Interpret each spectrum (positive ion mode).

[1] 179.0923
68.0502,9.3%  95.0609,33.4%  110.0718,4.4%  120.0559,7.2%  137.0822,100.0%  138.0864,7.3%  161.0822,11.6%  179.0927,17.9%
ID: Likely formula C8H10N4O ([M+H]+, ion C8H11N4O+). (p = 0.91). Retention time: 0.2 min.
Fragment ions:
179.0927: precursor
161.0822: C8H9N4+
137.0822: C6H9N4+
120.0559: C6H6N3+
110.0718: C5H8N3+
95.0609: C5H7N2+
68.0502: C4H6N+

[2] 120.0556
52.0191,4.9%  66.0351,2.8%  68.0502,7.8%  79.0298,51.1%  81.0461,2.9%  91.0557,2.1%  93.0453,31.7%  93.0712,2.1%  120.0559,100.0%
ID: Composition C6H6N3+; not identified further. (p = 1.00). Retention time: 0.2 min.
Fragment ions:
120.0559: precursor
93.0453: C5H5N2+
81.0461: C4H5N2+
79.0298: C4H3N2+
66.0351: C4H4N+
52.0191: C3H2N+

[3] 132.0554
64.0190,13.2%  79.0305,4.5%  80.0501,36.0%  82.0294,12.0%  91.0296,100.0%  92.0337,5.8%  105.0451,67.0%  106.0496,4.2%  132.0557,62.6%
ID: Composition C7H6N3+; not identified further. (p = 1.00). Retention time: 0.2 min.
Fragment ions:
132.0557: precursor
105.0451: C6H5N2+
91.0296: C5H3N2+
79.0305: C4H3N2+
64.0190: C4H2N+

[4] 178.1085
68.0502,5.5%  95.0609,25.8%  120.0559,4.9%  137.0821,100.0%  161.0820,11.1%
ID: Composition C8H12N5+; not identified further. (p = 1.00). Retention time: 0.2 min.
Fragment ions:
161.0820: C8H9N4+
137.0821: C6H9N4+
120.0559: C6H6N3+
95.0609: C5H7N2+
68.0502: C4H6N+

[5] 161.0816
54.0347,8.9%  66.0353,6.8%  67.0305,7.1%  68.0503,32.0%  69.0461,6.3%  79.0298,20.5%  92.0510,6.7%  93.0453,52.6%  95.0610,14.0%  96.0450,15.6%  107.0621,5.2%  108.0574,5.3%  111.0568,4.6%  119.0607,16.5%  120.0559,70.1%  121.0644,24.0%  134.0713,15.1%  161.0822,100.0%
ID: Composition C8H9N4+; not identified further. (p = 1.00). Retention time: 0.3 min.
Fragment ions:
161.0822: precursor
134.0713: C7H8N3+
120.0559: C6H6N3+
119.0607: C7H7N2+
108.0574: C5H6N3+
107.0621: C6H7N2+
95.0610: C5H7N2+
93.0453: C5H5N2+
92.0510: C6H6N+
79.0298: C4H3N2+
69.0461: C3H5N2+
68.0503: C4H6N+
67.0305: C3H3N2+
66.0353: C4H4N+
54.0347: C3H4N+

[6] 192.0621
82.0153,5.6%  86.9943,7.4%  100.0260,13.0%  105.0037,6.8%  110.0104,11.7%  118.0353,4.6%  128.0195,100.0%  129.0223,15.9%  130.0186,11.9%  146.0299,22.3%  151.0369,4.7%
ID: Not annotated. Retention time: 0.5 min.

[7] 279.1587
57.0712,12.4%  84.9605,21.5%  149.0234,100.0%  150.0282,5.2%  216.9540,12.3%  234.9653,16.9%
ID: Likely formula C16H22O4 ([M+H]+, ion C16H23O4+). (p = 1.00). Retention time: 0.6 min.
Structure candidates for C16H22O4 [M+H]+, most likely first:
Dibutyl phthalate, CCCCOC(=O)c1ccccc1C(=O)OCCCC, p=0.30
Diisobutyl phthalate, CC(C)COC(=O)c1ccccc1C(=O)OCC(C)C, p=0.15
MEHP, CCCCC(CC)COC(=O)c1ccccc1C(=O)O, p=0.03
not listed, p=0.52
Fragment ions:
149.0234: C8H5O3+
57.0712: C4H9+

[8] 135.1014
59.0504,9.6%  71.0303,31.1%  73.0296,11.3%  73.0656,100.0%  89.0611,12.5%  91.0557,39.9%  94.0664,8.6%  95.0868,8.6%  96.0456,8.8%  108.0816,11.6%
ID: Likely formula C6H14O3 ([M+H]+, ion C6H15O3+). Likely class: Organooxygen compounds. (p = 0.95). Retention time: 0.8 min.
Structure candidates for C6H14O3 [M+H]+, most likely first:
2-(2-Ethoxyethoxy)ethanol, CCOCCOCCO, p=0.34
Diglyme, COCCOCCOC, p=0.06
not listed, p=0.60
Fragment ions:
89.0611: C4H9O2+
73.0656: C4H9O+
73.0296: C3H5O2+
59.0504: C3H7O+

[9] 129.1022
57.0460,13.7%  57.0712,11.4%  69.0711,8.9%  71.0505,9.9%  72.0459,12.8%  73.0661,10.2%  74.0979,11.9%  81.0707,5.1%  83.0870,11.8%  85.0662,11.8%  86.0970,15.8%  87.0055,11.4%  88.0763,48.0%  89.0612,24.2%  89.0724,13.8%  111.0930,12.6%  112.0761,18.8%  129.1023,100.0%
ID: Composition C6H13N2O+; not identified further. (p = 1.00). Retention time: 0.9 min.
Fragment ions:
129.1023: precursor
112.0761: C6H10NO+
111.0930: C6H11N2+
89.0724: C3H9N2O+
88.0763: C4H10NO+
86.0970: C5H12N+
85.0662: C5H9O+
74.0979: C4H12N+
73.0661: C4H9O+
72.0459: C3H6NO+
71.0505: C4H7O+
69.0711: C5H9+
57.0712: C4H9+
57.0460: C2H5N2+

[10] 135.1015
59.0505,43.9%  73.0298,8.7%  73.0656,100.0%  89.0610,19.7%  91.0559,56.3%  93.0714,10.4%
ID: Likely formula C6H14O3 ([M+H]+, ion C6H15O3+). (p = 0.98). Retention time: 1.0 min.
Structure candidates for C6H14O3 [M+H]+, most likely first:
2-(2-Ethoxyethoxy)ethanol, CCOCCOCCO, p=0.34
Diglyme, COCCOCCOC, p=0.06
not listed, p=0.60
Fragment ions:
89.0610: C4H9O2+
73.0656: C4H9O+
73.0298: C3H5O2+
59.0505: C3H7O+

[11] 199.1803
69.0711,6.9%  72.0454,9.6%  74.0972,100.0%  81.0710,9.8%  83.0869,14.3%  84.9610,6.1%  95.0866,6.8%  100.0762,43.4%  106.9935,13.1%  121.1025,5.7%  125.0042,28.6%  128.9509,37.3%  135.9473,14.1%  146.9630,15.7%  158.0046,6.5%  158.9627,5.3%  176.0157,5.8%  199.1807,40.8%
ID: Likely formula C11H22N2O ([M+H]+, ion C11H23N2O+). (p = 0.94). Retention time: 1.1 min.
Structure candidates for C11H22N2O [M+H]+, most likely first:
3-cyclohexyl-1,1-diethylurea, CCN(CC)C(=O)NC1CCCCC1, p=0.45
not listed, p=0.55
Fragment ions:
199.1807: precursor
121.1025: C9H13+
100.0762: C5H10NO+
95.0866: C7H11+
83.0869: C6H11+
81.0710: C6H9+
74.0972: C4H12N+
72.0454: C3H6NO+
69.0711: C5H9+

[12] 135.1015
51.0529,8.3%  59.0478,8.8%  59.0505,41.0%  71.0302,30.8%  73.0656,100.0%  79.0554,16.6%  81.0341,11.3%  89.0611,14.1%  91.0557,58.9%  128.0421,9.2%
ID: Likely formula C6H14O3 ([M+H]+, ion C6H15O3+). (p = 0.94). Retention time: 1.2 min.
Structure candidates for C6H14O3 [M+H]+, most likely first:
2-(2-Ethoxyethoxy)ethanol, CCOCCOCCO, p=0.34
Diglyme, COCCOCCOC, p=0.06
not listed, p=0.60
Fragment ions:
89.0611: C4H9O2+
73.0656: C4H9O+
59.0505: C3H7O+

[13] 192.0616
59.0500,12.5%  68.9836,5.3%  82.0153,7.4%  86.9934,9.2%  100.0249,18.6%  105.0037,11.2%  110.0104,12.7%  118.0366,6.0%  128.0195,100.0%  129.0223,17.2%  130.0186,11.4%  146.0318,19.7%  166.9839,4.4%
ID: Unassigned. Retention time: 1.4 min.

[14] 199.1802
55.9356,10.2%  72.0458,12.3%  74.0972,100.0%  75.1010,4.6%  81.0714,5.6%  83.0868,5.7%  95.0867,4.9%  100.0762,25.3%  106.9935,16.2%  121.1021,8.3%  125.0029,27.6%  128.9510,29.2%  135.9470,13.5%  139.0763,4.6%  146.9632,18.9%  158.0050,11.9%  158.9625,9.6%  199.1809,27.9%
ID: Likely formula C11H22N2O ([M+H]+, ion C11H23N2O+). (p = 0.94). Retention time: 1.5 min.
Structure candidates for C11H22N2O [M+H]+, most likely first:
3-cyclohexyl-1,1-diethylurea, CCN(CC)C(=O)NC1CCCCC1, p=0.45
not listed, p=0.55
Fragment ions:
199.1809: precursor
121.1021: C9H13+
100.0762: C5H10NO+
95.0867: C7H11+
83.0868: C6H11+
81.0714: C6H9+
74.0972: C4H12N+
72.0458: C3H6NO+

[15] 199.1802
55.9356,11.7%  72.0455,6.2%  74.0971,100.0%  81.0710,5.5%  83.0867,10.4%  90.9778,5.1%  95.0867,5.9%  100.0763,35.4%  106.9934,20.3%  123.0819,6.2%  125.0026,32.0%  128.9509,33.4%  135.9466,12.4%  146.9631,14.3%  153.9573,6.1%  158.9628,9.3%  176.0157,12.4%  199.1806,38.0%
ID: Likely formula C11H22N2O ([M+H]+, ion C11H23N2O+). (p = 0.94). Retention time: 1.7 min.
Structure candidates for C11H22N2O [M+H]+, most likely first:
3-cyclohexyl-1,1-diethylurea, CCN(CC)C(=O)NC1CCCCC1, p=0.45
not listed, p=0.55
Fragment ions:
199.1806: precursor
100.0763: C5H10NO+
95.0867: C7H11+
83.0867: C6H11+
81.0710: C6H9+
74.0971: C4H12N+
72.0455: C3H6NO+

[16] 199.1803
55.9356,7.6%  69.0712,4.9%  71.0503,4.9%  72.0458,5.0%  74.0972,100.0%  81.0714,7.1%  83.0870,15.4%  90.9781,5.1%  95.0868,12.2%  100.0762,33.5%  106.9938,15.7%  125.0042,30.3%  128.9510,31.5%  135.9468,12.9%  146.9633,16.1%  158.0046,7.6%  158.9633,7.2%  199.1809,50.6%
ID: Likely formula C11H22N2O ([M+H]+, ion C11H23N2O+). Likely class: Organic carbonic acids and derivatives. (p = 0.90). Retention time: 1.8 min.
Structure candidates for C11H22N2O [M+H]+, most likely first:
3-cyclohexyl-1,1-diethylurea, CCN(CC)C(=O)NC1CCCCC1, p=0.36
not listed, p=0.64
Fragment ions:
199.1809: precursor
100.0762: C5H10NO+
95.0868: C7H11+
83.0870: C6H11+
81.0714: C6H9+
74.0972: C4H12N+
72.0458: C3H6NO+
71.0503: C4H7O+
69.0712: C5H9+

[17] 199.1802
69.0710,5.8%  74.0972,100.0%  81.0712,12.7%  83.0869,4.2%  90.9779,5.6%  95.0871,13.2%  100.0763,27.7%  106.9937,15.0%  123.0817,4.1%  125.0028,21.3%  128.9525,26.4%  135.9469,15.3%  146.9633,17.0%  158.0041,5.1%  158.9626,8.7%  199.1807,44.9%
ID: Likely formula C11H22N2O ([M+H]+, ion C11H23N2O+). (p = 0.90). Retention time: 2.0 min.
Structure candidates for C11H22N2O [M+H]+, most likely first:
3-cyclohexyl-1,1-diethylurea, CCN(CC)C(=O)NC1CCCCC1, p=0.36
not listed, p=0.64
Fragment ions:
199.1807: precursor
100.0763: C5H10NO+
95.0871: C7H11+
83.0869: C6H11+
81.0712: C6H9+
74.0972: C4H12N+
69.0710: C5H9+

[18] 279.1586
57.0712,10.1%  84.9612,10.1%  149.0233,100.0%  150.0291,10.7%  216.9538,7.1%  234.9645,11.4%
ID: Likely formula C16H22O4 ([M+H]+, ion C16H23O4+). Likely class: Benzene and substituted derivatives. (p = 0.99). Retention time: 2.0 min.
Structure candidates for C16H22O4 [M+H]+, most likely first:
Dibutyl phthalate, CCCCOC(=O)c1ccccc1C(=O)OCCCC, p=0.30
Diisobutyl phthalate, CC(C)COC(=O)c1ccccc1C(=O)OCC(C)C, p=0.15
MEHP, CCCCC(CC)COC(=O)c1ccccc1C(=O)O, p=0.03
not listed, p=0.52
Fragment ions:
149.0233: C8H5O3+
57.0712: C4H9+

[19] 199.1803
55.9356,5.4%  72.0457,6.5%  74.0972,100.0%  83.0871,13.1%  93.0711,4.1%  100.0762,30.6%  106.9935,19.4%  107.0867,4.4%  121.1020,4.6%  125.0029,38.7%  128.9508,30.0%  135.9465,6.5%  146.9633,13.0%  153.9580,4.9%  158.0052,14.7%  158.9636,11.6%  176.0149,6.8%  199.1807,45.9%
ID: Likely formula C11H22N2O ([M+H]+, ion C11H23N2O+). (p = 0.91). Retention time: 2.3 min.
Structure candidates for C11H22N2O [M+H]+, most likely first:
3-cyclohexyl-1,1-diethylurea, CCN(CC)C(=O)NC1CCCCC1, p=0.36
not listed, p=0.64
Fragment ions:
199.1807: precursor
121.1020: C9H13+
107.0867: C8H11+
100.0762: C5H10NO+
93.0711: C7H9+
83.0871: C6H11+
74.0972: C4H12N+
72.0457: C3H6NO+

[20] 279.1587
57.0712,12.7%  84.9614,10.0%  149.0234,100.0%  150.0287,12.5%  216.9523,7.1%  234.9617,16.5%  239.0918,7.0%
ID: Likely formula C16H22O4 ([M+H]+, ion C16H23O4+). Likely class: Benzene and substituted derivatives. (p = 0.96). Retention time: 2.4 min.
Structure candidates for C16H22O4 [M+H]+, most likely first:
Dibutyl phthalate, CCCCOC(=O)c1ccccc1C(=O)OCCCC, p=0.29
Diisobutyl phthalate, CC(C)COC(=O)c1ccccc1C(=O)OCC(C)C, p=0.08
not listed, p=0.63
Fragment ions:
149.0234: C8H5O3+
57.0712: C4H9+

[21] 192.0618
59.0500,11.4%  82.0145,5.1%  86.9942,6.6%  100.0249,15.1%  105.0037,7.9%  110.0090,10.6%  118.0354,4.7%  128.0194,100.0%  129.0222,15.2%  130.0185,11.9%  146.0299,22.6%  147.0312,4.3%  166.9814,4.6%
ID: Unassigned. Retention time: 2.4 min.

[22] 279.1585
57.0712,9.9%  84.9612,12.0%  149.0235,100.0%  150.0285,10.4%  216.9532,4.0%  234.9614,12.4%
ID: Likely formula C16H22O4 ([M+H]+, ion C16H23O4+). (p = 1.00). Retention time: 2.5 min.
Structure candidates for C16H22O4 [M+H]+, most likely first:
Dibutyl phthalate, CCCCOC(=O)c1ccccc1C(=O)OCCCC, p=0.30
Diisobutyl phthalate, CC(C)COC(=O)c1ccccc1C(=O)OCC(C)C, p=0.15
MEHP, CCCCC(CC)COC(=O)c1ccccc1C(=O)O, p=0.03
not listed, p=0.52
Fragment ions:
149.0235: C8H5O3+
57.0712: C4H9+

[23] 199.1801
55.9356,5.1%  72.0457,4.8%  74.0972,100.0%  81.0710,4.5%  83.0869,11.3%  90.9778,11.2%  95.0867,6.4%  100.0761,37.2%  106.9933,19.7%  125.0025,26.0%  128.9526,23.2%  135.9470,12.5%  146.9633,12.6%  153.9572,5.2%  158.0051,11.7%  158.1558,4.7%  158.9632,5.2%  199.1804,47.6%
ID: Likely formula C11H22N2O ([M+H]+, ion C11H23N2O+). Likely class: Organic carbonic acids and derivatives. (p = 0.92). Retention time: 2.7 min.
Structure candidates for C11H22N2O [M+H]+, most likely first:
3-cyclohexyl-1,1-diethylurea, CCN(CC)C(=O)NC1CCCCC1, p=0.36
not listed, p=0.64
Fragment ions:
199.1804: precursor
158.1558: C9H20NO+
100.0761: C5H10NO+
95.0867: C7H11+
83.0869: C6H11+
81.0710: C6H9+
74.0972: C4H12N+
72.0457: C3H6NO+

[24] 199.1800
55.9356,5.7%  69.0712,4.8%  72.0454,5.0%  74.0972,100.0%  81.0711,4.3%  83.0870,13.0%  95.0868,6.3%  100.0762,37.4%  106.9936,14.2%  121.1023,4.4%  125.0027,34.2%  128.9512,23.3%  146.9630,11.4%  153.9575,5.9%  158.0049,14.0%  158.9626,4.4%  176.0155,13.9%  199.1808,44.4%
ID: Likely formula C11H22N2O ([M+H]+, ion C11H23N2O+). (p = 0.91). Retention time: 2.9 min.
Structure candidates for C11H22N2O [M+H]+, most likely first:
3-cyclohexyl-1,1-diethylurea, CCN(CC)C(=O)NC1CCCCC1, p=0.36
not listed, p=0.64
Fragment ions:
199.1808: precursor
121.1023: C9H13+
100.0762: C5H10NO+
95.0868: C7H11+
83.0870: C6H11+
81.0711: C6H9+
74.0972: C4H12N+
72.0454: C3H6NO+
69.0712: C5H9+

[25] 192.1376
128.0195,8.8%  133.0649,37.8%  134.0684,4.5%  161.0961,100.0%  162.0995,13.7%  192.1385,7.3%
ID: Composition C12H18NO+; not identified further. (p = 1.00). Retention time: 2.9 min.
Fragment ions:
192.1385: precursor
161.0961: C11H13O+
133.0649: C9H9O+

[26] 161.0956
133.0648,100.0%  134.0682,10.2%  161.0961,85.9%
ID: Best ion formula, uncertain: C11H13O+. Possibly formed in the source. (p = 0.88) May be an in-source fragment of scan 25. Retention time: 2.9 min.
Fragment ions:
161.0961: precursor
133.0648: C9H9O+

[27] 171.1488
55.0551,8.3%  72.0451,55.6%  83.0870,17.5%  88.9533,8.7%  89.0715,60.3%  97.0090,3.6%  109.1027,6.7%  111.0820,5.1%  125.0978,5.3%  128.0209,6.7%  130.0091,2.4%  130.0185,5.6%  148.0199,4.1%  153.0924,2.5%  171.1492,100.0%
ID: Likely formula C9H18N2O ([M+H]+, ion C9H19N2O+). (p = 0.91). Retention time: 3.0 min.
Structure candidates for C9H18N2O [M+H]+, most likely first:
3-Cyclohexyl-1,1-dimethylurea, CN(C)C(=O)NC1CCCCC1, p=0.49
not listed, p=0.51
Fragment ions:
171.1492: precursor
125.0978: C8H13O+
111.0820: C7H11O+
109.1027: C8H13+
89.0715: C3H9N2O+
83.0870: C6H11+
72.0451: C3H6NO+
55.0551: C4H7+

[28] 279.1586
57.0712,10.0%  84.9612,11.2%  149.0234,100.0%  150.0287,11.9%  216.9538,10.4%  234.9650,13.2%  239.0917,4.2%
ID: Likely formula C16H22O4 ([M+H]+, ion C16H23O4+). Likely class: Benzene and substituted derivatives. (p = 0.99). Retention time: 3.1 min.
Structure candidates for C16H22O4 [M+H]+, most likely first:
Dibutyl phthalate, CCCCOC(=O)c1ccccc1C(=O)OCCCC, p=0.30
Diisobutyl phthalate, CC(C)COC(=O)c1ccccc1C(=O)OCC(C)C, p=0.15
MEHP, CCCCC(CC)COC(=O)c1ccccc1C(=O)O, p=0.03
not listed, p=0.52
Fragment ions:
149.0234: C8H5O3+
57.0712: C4H9+

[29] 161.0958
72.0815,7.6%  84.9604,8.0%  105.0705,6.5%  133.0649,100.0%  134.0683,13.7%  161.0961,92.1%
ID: Best ion formula, uncertain: C11H13O+. Possibly formed in the source. (p = 0.88). Retention time: 3.1 min.
Fragment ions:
161.0961: precursor
133.0649: C9H9O+
105.0705: C8H9+

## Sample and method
Species named by the depositors: Law enforcement seizures, Powder
Material: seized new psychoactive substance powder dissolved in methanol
Extract: methanol
Dataset: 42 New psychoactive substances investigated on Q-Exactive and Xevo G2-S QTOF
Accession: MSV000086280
